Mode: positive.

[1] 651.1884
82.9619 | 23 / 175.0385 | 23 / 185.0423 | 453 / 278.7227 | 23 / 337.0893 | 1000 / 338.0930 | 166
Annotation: Ion formula C28H36NaO16+; adduct and structure open. Observed at 48 s.
Peak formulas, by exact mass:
- m/z 185.0423 C6H10NaO5+
- m/z 337.0893 C14H18NaO8+

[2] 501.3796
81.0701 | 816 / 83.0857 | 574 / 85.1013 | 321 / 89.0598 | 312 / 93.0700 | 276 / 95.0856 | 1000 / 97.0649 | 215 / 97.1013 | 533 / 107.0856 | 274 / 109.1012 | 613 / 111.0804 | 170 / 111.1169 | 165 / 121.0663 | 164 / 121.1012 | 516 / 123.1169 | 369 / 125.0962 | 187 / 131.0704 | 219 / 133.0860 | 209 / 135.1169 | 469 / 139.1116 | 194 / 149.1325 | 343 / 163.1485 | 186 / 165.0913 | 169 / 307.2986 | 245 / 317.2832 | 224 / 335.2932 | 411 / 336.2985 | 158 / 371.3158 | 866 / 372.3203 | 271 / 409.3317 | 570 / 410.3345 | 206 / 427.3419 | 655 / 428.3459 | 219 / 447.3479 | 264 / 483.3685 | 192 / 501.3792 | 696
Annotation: Ion C28H53O7+; neutral C28H52O7, RDBE 3; structure open. Observed at 323 s.
Peak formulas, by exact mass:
- m/z 81.0701 C6H9+
- m/z 83.0857 C6H11+
- m/z 85.1013 C6H13+
- m/z 93.0700 C7H9+
- m/z 95.0856 C7H11+
- m/z 97.0649 C6H9O+
- m/z 97.1013 C7H13+
- m/z 107.0856 C8H11+
- m/z 109.1012 C8H13+
- m/z 111.0804 C7H11O+
- m/z 111.1169 C8H15+
- m/z 121.1012 C9H13+
- m/z 123.1169 C9H15+
- m/z 125.0962 C8H13O+
- m/z 131.0704 C6H11O3+
- m/z 135.1169 C10H15+
- m/z 139.1116 C9H15O+
- m/z 149.1325 C11H17+
- m/z 163.1485 C12H19+
- m/z 165.0913 C10H13O2+
- m/z 307.2986 C21H39O+
- m/z 335.2932 C22H39O2+
- m/z 371.3158 C22H43O4+
- m/z 409.3317 C25H45O4+ loss of C3H8O3
- m/z 427.3419 C25H47O5+ loss of C3H6O2
- m/z 447.3479 C28H47O4+ loss of 3 H2O
- m/z 483.3685 C28H51O6+ loss of H2O
- m/z 501.3792 C28H53O7+ (precursor)

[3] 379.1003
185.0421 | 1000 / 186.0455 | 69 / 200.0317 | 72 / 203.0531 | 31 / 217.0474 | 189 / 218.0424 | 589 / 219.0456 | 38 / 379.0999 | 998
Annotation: C16H20NaO9+; most likely C16H20O9 as [M+Na]+. No structure assigned. Observed at 115 s.
Ranked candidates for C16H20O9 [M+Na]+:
- Feruloyl Hexoside, COc1cc(C=CC(=O)OC2OC(CO)C(O)C(O)C2O)ccc1O 0.12
- COc1ccc(C=CC(=O)OC2OC(CO)C(O)C(O)C2O)cc1O 0.03
- none of these 0.85
Peak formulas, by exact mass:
- m/z 185.0421 C6H10NaO5+
- m/z 217.0474 C10H10NaO4+
- m/z 218.0424 C8H10O7+•
- m/z 379.0999 C16H20NaO9+ (precursor)

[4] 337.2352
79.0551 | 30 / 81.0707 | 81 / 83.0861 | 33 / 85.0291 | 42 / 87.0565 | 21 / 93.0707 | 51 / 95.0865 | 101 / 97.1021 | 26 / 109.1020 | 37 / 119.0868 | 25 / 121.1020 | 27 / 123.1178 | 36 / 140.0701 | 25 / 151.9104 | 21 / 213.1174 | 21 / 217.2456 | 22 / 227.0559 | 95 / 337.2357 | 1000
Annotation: C18H34NaO4+; most likely C18H34O4 as [M+Na]+. No structure assigned. Observed at 294 s.
Peak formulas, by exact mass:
- m/z 79.0551 C6H7+
- m/z 81.0707 C6H9+
- m/z 83.0861 C6H11+
- m/z 85.0291 C4H5O2+
- m/z 93.0707 C7H9+
- m/z 95.0865 C7H11+
- m/z 97.1021 C7H13+
- m/z 109.1020 C8H13+
- m/z 121.1020 C9H13+
- m/z 123.1178 C9H15+
- m/z 337.2357 C18H34NaO4+ (precursor)

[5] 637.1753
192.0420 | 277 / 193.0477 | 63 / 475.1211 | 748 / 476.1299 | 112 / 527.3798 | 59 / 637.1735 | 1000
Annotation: C27H34NaO16+; most likely C27H34O16 as [M+Na]+. No structure assigned. Observed at 109 s.
Peak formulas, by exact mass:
- m/z 192.0420 C10H8O4+•
- m/z 475.1211 C21H24NaO11+
- m/z 637.1735 C27H34NaO16+ (precursor)

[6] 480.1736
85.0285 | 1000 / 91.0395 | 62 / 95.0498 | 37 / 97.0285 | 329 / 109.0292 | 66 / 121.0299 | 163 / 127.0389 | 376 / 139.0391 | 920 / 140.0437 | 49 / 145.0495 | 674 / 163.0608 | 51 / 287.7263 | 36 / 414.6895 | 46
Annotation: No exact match. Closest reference: Orcinol gentiobioside, Cc1cc(O)cc(OC2OC(COC3OC(CO)C(O)C(O)C3O)C(O)C(O)C2O)c1 ([M+NH4]+ 466.1919), shifted by +13.9793 (+O -H2). (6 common, 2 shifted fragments) Formula C19H26O13, [M+NH4]+. Reads as CH2 oxidized to a carbonyl. The formula is firmer than the structure. Observed at 39 s.
Peak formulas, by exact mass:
- m/z 85.0285 C4H5O2+
- m/z 97.0285 C5H5O2+
- m/z 109.0292 C6H5O2+
- m/z 127.0389 C6H7O3+
- m/z 139.0391 C7H7O3+
- m/z 145.0495 C6H9O4+
- m/z 163.0608 C6H11O5+

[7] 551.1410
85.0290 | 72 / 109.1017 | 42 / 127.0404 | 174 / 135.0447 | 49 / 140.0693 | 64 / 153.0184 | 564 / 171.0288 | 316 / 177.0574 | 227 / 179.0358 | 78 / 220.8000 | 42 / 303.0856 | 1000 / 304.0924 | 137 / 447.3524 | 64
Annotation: C25H27O14+; most likely C25H26O14 as [M+H]+. No structure assigned. Class: Flavonoids. Observed at 184 s.
Ranked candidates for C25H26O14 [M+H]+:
- COc1ccc(C2CC(=O)c3c(O)cc(OC4OC(COC(=O)CC(=O)O)C(O)C(O)C4O)cc3O2)cc1O (in silico) 0.19
- none of these 0.81
Peak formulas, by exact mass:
- m/z 85.0290 C4H5O2+
- m/z 109.1017 C8H13+
- m/z 135.0447 C8H7O2+
- m/z 153.0184 C7H5O4+
- m/z 171.0288 C7H7O5+
- m/z 303.0856 C16H15O6+

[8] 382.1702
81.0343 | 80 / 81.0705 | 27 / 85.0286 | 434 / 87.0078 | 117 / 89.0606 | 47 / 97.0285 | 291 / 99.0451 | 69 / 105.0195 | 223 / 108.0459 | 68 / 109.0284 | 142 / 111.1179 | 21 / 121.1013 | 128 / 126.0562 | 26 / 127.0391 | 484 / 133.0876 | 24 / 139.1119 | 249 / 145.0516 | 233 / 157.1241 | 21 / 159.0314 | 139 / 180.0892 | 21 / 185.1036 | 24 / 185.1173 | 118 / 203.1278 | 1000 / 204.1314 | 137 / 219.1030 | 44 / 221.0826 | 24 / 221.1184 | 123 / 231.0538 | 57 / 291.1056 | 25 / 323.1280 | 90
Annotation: Ion formula C15H28NO10+; adduct and structure open. Observed at 159 s.
Peak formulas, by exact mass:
- m/z 81.0343 C5H5O+
- m/z 85.0286 C4H5O2+
- m/z 87.0078 C3H3O3+
- m/z 89.0606 C4H9O2+
- m/z 97.0285 C5H5O2+
- m/z 99.0451 C5H7O2+
- m/z 109.0284 C6H5O2+
- m/z 121.1013 C9H13+
- m/z 127.0391 C6H7O3+
- m/z 139.1119 C9H15O+
- m/z 159.0314 C9H5NO2+•
- m/z 185.1173 C10H17O3+
- m/z 203.1278 C10H19O4+
- m/z 221.1184 C13H17O3+

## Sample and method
Source: Zea mays
Acquired on: Q-Exactive
Preparation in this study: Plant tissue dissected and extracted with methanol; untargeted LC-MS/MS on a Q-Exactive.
Extract: methanol
Material: corn plant tissue
Treatment: untreated control
Title: Corn-Bacillus Interaction V
Keywords: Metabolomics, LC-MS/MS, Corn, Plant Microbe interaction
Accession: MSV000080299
